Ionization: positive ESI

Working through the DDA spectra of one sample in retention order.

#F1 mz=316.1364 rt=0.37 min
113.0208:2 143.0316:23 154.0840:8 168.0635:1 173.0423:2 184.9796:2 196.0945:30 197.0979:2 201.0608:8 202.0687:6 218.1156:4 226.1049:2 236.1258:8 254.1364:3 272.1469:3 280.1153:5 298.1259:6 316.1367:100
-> Ion C12H23NNaO7+, likely [M+Na]+ of C12H23NO7; structure open.
Possible structures for C12H23NO7 [M+Na]+ (probability): CC(C)CC(NC(C=O)C(O)C(O)C(O)CO)C(=O)O (0.09); CCC(C)C(NC(C=O)C(O)C(O)C(O)CO)C(=O)O (in silico) (0.08); not listed (0.83)
Fragment ions: 113.0208 = C3H6NaO3+; 143.0316 = C4H8NaO4+ (C8H15NO3 lost); 154.0840 = C6H13NNaO2+ (C6H10O5 lost); 168.0635 = C6H11NNaO3+ (C6H12O4 lost); 173.0423 = C5H10NaO5+ (C7H13NO2 lost); 196.0945 = C8H15NNaO3+ (C4H8O4 lost); 202.0687 = C6H13NNaO5+ (C6H10O2 lost); 226.1049 = C9H17NNaO4+ (C3H6O3 lost); 236.1258 = C11H19NNaO3+ (CH4O4 lost); 254.1364 = C11H21NNaO4+ (CH2O3 lost); 272.1469 = C11H23NNaO5+ (CO2 lost); 298.1259 = C12H21NNaO6+ (H2O lost); 316.1367 = precursor

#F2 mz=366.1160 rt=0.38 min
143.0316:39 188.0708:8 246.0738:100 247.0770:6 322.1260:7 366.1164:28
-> Level 3: related to the [M+Na]+ ion of a known compound, O=CC(NC(Cc1ccccc1)C(=O)O)C(O)C(O)C(O)CO, with +O (+15.9949 Da). (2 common, 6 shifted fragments) So [M+Na]+ of C15H21NO8. Most simply an extra oxygen (hydroxylated or oxidized form), position undetermined. Treat the relationship as a lead only.
Fragment ions: 143.0316 = C4H8NaO4+; 188.0708 = C11H10NO2+ (C4H11NaO6 lost); 246.0738 = C11H13NNaO4+ (C4H8O4 lost); 322.1260 = C14H21NNaO6+ (CO2 lost); 366.1164 = precursor

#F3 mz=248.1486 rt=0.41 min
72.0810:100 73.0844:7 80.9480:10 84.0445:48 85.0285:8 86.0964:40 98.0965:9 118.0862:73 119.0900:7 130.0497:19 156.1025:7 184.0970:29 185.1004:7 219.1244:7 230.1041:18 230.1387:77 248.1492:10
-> Ion C11H22NO5+, likely [M+H]+ of C11H21NO5; structure open.
Possible structures for C11H21NO5 [M+H]+ (probability): CC(C)C(NC(=O)C(O)C(C)(C)CO)C(=O)O (in silico) (0.11); not listed (0.89)
Fragment ions: 72.0810 = C4H10N+ (C7H12O5 lost); 84.0445 = C4H6NO+ (C7H16O4 lost); 85.0285 = C4H5O2+ (C7H17NO3 lost); 86.0964 = C5H12N+ (C6H10O5 lost); 98.0965 = C6H12N+ (C5H10O5 lost); 118.0862 = C5H12NO2+ (C6H10O3 lost); 130.0497 = C5H8NO3+ (C6H14O2 lost); 156.1025 = C8H14NO2+ (C3H8O3 lost); 184.0970 = C9H14NO3+ (C2H8O2 lost); 230.1387 = C11H20NO4+ (H2O lost); 248.1492 = precursor

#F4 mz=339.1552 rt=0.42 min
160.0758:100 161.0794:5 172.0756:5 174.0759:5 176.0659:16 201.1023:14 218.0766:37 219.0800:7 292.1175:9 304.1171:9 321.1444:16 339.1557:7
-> Ion C16H23N2O6+, likely [M+H]+ of C16H22N2O6; structure open.
Possible structures for C16H22N2O6 [M+H]+ (probability): Oc1ccc2[nH]cc(CCNCC3(O)OCC(O)C(O)C3O)c2c1 (0.11); OCC1OC(O)C(NCCc2c[nH]c3ccc(O)cc23)C(O)C1O (in silico) (0.04); OCC1OC(NCCc2c[nH]c3ccc(O)cc23)C(O)C(O)C1O (in silico) (0.04); not listed (0.81)
Fragment ions: 160.0758 = C10H10NO+ (C6H13NO5 lost); 172.0756 = C11H10NO+ (C5H13NO5 lost); 174.0759 = C7H12NO4+ (C9H11NO2 lost); 201.1023 = C12H13N2O+ (C4H10O5 lost); 292.1175 = C15H18NO5+ (CH5NO lost); 304.1171 = C16H18NO5+ (H2O + NH3 lost); 321.1444 = C16H21N2O5+ (H2O lost); 339.1557 = precursor

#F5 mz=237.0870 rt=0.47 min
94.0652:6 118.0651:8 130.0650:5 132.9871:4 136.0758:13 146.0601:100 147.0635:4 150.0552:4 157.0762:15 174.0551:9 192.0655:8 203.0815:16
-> Ion C11H13N2O4+, likely [M+H]+ of C11H12N2O4; structure open.
Possible structures for C11H12N2O4 [M+H]+ (probability): O=C(O)C1CC2(OO)c3ccccc3NC2N1 (0.22); NC(CC12OOC1Nc1ccccc12)C(=O)O (0.11); Formylkynurenine, NC(CC(=O)c1ccccc1NC=O)C(=O)O (0.08); O=C(O)C1CC2c3ccccc3N(O)C2(O)N1 (0.07); 2-amino-3-[(3S)-3-hydroperoxyindol-3-yl]propanoic acid, NC(CC1(OO)C=Nc2ccccc21)C(=O)O (0.06); not listed (0.46)
Fragment ions: 94.0652 = C6H8N+ (C5H5NO4 lost); 118.0651 = C8H8N+ (C3H5NO4 lost); 130.0650 = C9H8N+ (C2H5NO4 lost); 136.0758 = C8H10NO+ (C3H3NO3 lost); 146.0601 = C9H8NO+ (C2H5NO3 lost); 150.0552 = C8H8NO2+ (C3H5NO2 lost); 157.0762 = C10H9N2+ (CH4O4 lost); 174.0551 = C10H8NO2+ (CH5NO2 lost); 192.0655 = C10H10NO3+ (CH3NO lost)

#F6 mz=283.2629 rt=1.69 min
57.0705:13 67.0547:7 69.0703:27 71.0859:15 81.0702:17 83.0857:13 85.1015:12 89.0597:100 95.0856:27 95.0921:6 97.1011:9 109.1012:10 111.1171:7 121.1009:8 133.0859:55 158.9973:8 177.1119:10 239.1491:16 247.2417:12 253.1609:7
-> Ion formula C18H35O2+; adduct and structure open.
Fragment ions: 57.0705 = C4H9+; 67.0547 = C5H7+; 69.0703 = C5H9+; 71.0859 = C5H11+; 81.0702 = C6H9+; 83.0857 = C6H11+; 85.1015 = C6H13+ (C12H22O2 lost); 95.0856 = C7H11+ (C11H24O2 lost); 97.1011 = C7H13+ (C11H22O2 lost); 109.1012 = C8H13+ (C10H22O2 lost); 111.1171 = C8H15+ (C10H20O2 lost); 121.1009 = C9H13+ (C9H22O2 lost); 247.2417 = C18H31+ (2 H2O lost)

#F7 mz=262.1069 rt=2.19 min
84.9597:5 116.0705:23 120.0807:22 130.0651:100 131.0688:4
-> Ion C14H16NO4+, likely [M+H]+ of C14H15NO4; structure open.
Fragment ions: 116.0705 = C5H10NO2+ (C9H6O2 lost); 120.0807 = C8H10N+ (C6H6O4 lost); 130.0651 = C9H8N+ (C5H8O4 lost)

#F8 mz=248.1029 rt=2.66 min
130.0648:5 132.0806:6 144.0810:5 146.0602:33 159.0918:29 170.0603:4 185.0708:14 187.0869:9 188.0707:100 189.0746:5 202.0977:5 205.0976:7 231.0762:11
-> Level 2: C12H13N3O3 | [M+H]+ | C(Cc1c[nH]c2ccccc12)(NC(N)=O)C(=O)O.
Fragment ions: 130.0648 = C9H8N+ indolylmethyl (quinolinium); 132.0806 = C9H10N+ from *Cc1c[nH]c2ccccc12; 144.0810 = C10H10N+ (C2H4N2O3 lost); 146.0602 = C9H8NO+ (C3H6N2O2 lost); 159.0918 = C10H11N2+ tryptophan immonium; 170.0603 = C11H8NO+ (CH6N2O2 lost); 185.0708 = C11H9N2O+ (CH5NO2 lost); 187.0869 = C11H11N2O+ (CH3NO2 lost); 188.0707 = C11H10NO2+ from *C(Cc1c[nH]c2ccccc12)C(=O)O; 202.0977 = C11H12N3O+ (CH2O2 lost); 205.0976 = C11H13N2O2+ (HNCO lost); 231.0762 = C12H11N2O3+ (NH3 lost)

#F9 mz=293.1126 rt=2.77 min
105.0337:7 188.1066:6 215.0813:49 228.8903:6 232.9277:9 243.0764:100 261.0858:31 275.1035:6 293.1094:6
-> Ion C14H17N2O5+, likely [M+H]+ of C14H16N2O5; structure open.
Fragment ions: 105.0337 = C7H5O+ (C7H12N2O4 lost); 188.1066 = C12H14NO+ (C2H3NO4 lost); 215.0813 = C12H11N2O2+ (C2H6O3 lost); 243.0764 = C13H11N2O3+ (CH6O2 lost); 275.1035 = C14H15N2O4+ (H2O lost)

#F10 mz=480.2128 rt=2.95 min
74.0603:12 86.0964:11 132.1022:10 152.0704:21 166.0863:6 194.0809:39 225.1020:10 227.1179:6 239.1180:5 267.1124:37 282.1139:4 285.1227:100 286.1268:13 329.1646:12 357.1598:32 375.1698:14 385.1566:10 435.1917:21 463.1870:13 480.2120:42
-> Ion C26H30N3O6+, likely [M+H]+ of C26H29N3O6; structure open.
Possible structures for C26H29N3O6 [M+H]+ (probability): C=CC1=C(C)C(=Cc2[nH]c(Cc3[nH]c(C=O)c(C)c3CCC(=O)O)c(CCC(=O)O)c2C)NC1=O (0.11); C=CC1=C(C)C(=O)NC1=Cc1[nH]c(Cc2[nH]c(C=O)c(C)c2CCC(=O)O)c(CCC(=O)O)c1C (0.09); not listed (0.80)
Fragment ions: 74.0603 = C3H8NO+; 86.0964 = C5H12N+; 132.1022 = C6H14NO2+; 152.0704 = C8H10NO2+; 166.0863 = C9H12NO2+; 194.0809 = C10H12NO3+; 225.1020 = C14H13N2O+; 227.1179 = C14H15N2O+; 239.1180 = C15H15N2O+; 267.1124 = C16H15N2O2+; 282.1139 = C17H16NO3+ (C9H14N2O3 lost); 285.1227 = C16H17N2O3+ (C10H13NO3 lost); 329.1646 = C22H21N2O+ (C4H9NO5 lost); 357.1598 = C23H21N2O2+ (C3H9NO4 lost); 375.1698 = C23H23N2O3+ (C3H7NO3 lost); 385.1566 = C24H21N2O3+ (C2H9NO3 lost); 435.1917 = C25H27N2O5+ (CH3NO lost); 463.1870 = C26H27N2O6+ (NH3 lost); 480.2120 = precursor

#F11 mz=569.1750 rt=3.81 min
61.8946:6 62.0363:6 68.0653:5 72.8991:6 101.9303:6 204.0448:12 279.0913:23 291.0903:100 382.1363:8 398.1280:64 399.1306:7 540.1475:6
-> Ion C25H29N8O4S2+, likely [M+H]+ of C25H28N8O4S2; structure open.
Possible structures for C25H28N8O4S2 [M+H]+ (probability): Cc1cc(C)nc(NS(=O)(=O)c2ccc(NCNc3ccc(S(=O)(=O)Nc4nc(C)cc(C)n4)cc3)cc2)n1 (in silico) (0.19); Cc1cc(NS(=O)(=O)c2ccc(NCNc3ccc(S(=O)(=O)Nc4cc(C)nc(C)n4)cc3)cc2)nc(C)n1 (in silico) (0.03); not listed (0.78)
Fragment ions: 398.1280 = C19H20N5O3S+ (C6H9N3OS lost); 540.1475 = C24H26N7O4S2+ (CH3N lost)

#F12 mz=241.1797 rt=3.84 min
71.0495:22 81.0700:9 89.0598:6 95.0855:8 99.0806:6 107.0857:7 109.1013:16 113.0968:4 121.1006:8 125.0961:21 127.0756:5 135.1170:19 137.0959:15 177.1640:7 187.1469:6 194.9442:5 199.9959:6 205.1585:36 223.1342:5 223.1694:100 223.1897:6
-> Ion C14H25O3+, likely [M+H]+ of C14H24O3; structure open.
Fragment ions: 71.0495 = C4H7O+ (C10H18O2 lost); 81.0700 = C6H9+ (C8H16O3 lost); 95.0855 = C7H11+ (C7H14O3 lost); 99.0806 = C6H11O+ (C8H14O2 lost); 107.0857 = C8H11+ (C6H14O3 lost); 109.1013 = C8H13+ (C6H12O3 lost); 113.0968 = C7H13O+ (C7H12O2 lost); 121.1006 = C9H13+ (C5H12O3 lost); 125.0961 = C8H13O+ (C6H12O2 lost); 127.0756 = C7H11O2+ (C7H14O lost); 135.1170 = C10H15+ (C4H10O3 lost); 137.0959 = C9H13O+ (C5H12O2 lost); 177.1640 = C13H21+ (CH2O2 + H2O lost); 205.1585 = C14H21O+ (2 H2O lost); 223.1694 = C14H23O2+ (H2O lost)

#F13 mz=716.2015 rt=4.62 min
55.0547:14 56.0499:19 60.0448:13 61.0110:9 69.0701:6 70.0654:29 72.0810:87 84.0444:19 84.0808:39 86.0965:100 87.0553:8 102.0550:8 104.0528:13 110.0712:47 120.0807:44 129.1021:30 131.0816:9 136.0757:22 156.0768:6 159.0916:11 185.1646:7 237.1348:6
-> Precursor ion composition C22H42N3O21S+; no structure assigned.
Fragment ions: 55.0547 = C4H7+; 56.0499 = C3H6N+; 60.0448 = C2H6NO+; 61.0110 = C2H5S+; 69.0701 = C5H9+; 70.0654 = C4H8N+; 72.0810 = C4H10N+; 84.0444 = C4H6NO+; 84.0808 = C5H10N+; 86.0965 = C5H12N+; 87.0553 = C3H7N2O+; 102.0550 = C4H8NO2+; 104.0528 = C4H10NS+; 110.0712 = C5H8N3+; 120.0807 = C8H10N+; 129.1021 = C6H13N2O+; 131.0816 = C5H11N2O2+; 136.0757 = C8H10NO+; 156.0768 = C6H10N3O2+; 159.0916 = C10H11N2+; 185.1646 = C10H21N2O+

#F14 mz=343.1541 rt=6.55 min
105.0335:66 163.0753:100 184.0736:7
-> Ion formula C20H23O5+; adduct and structure open.
Fragment ions: 105.0335 = C7H5O+; 163.0753 = C10H11O2+ (C10H12O3 lost)

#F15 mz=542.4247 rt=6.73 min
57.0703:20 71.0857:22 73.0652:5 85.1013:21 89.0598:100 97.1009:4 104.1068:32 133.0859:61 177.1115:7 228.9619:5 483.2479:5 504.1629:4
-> Ion formula C27H60NO9+; adduct and structure open.
Fragment ions: 57.0703 = C4H9+; 71.0857 = C5H11+; 73.0652 = C4H9O+; 85.1013 = C6H13+; 89.0598 = C4H9O2+; 97.1009 = C7H13+; 133.0859 = C6H13O3+; 177.1115 = C8H17O4+

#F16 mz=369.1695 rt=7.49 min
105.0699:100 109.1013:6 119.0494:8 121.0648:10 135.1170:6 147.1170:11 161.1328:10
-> Ion formula C22H25O5+; adduct and structure open.
Possible structures for C22H24O5 [M+H]+ (probability): Cc1ccc(C2OCC3OC4COC(c5ccc(C)cc5)OC4C3O2)cc1 (in silico) (0.07); Cc1ccc(COC2COC3C(OC(=O)c4ccc(C)cc4)COC23)cc1 (0.06); Cc1ccc(C2OCC3OCC4OC(c5ccc(C)cc5)OC4C3O2)cc1 (in silico) (0.03); not listed (0.84)
Fragment ions: 105.0699 = C8H9+; 109.1013 = C8H13+; 119.0494 = C8H7O+; 121.0648 = C8H9O+; 135.1170 = C10H15+; 147.1170 = C11H15+; 161.1328 = C12H17+

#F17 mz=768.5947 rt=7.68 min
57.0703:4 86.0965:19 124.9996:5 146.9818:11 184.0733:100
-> Ion formula C44H83NO7P+; adduct and structure open.
Fragment ions: 57.0703 = C4H9+; 86.0965 = C5H12N+; 124.9996 = C2H6O4P+; 184.0733 = C5H15NO4P+

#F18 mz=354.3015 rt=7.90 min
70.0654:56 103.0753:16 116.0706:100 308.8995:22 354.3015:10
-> Ion formula C21H40NO3+; adduct and structure open.
Fragment ions: 70.0654 = C4H8N+; 103.0753 = C5H11O2+; 116.0706 = C5H10NO2+; 354.3015 = precursor

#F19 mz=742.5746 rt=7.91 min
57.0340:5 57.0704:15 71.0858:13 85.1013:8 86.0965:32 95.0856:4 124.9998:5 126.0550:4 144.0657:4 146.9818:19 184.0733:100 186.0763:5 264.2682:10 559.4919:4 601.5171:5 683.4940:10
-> Ion C42H81NO7P+, likely [M+H]+ of C42H80NO7P; structure open.
Fragment ions: 57.0340 = C3H5O+; 57.0704 = C4H9+; 71.0858 = C5H11+; 85.1013 = C6H13+; 86.0965 = C5H12N+; 95.0856 = C7H11+; 124.9998 = C2H6O4P+; 126.0550 = C6H8NO2+; 144.0657 = C6H10NO3+; 184.0733 = C5H15NO4P+; 264.2682 = C18H34N+; 601.5171 = C39H69O4+ (C3H12NO3P lost)

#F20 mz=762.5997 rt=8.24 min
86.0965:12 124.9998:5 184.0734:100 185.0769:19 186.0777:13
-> Level 3: PC 34:0 | C42H84NO8P | [M+H]+. Only the total of carbons and double bonds is known.
Fragment ions: 86.0965 = C5H12N+; 124.9998 = C2H6O4P+; 184.0734 = C5H15NO4P+

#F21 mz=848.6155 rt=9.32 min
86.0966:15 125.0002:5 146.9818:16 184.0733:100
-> Ion C49H87NO8P+, likely [M+H]+ of C49H86NO8P; structure open.
Fragment ions: 86.0966 = C5H12N+; 125.0002 = C2H6O4P+; 184.0733 = C5H15NO4P+
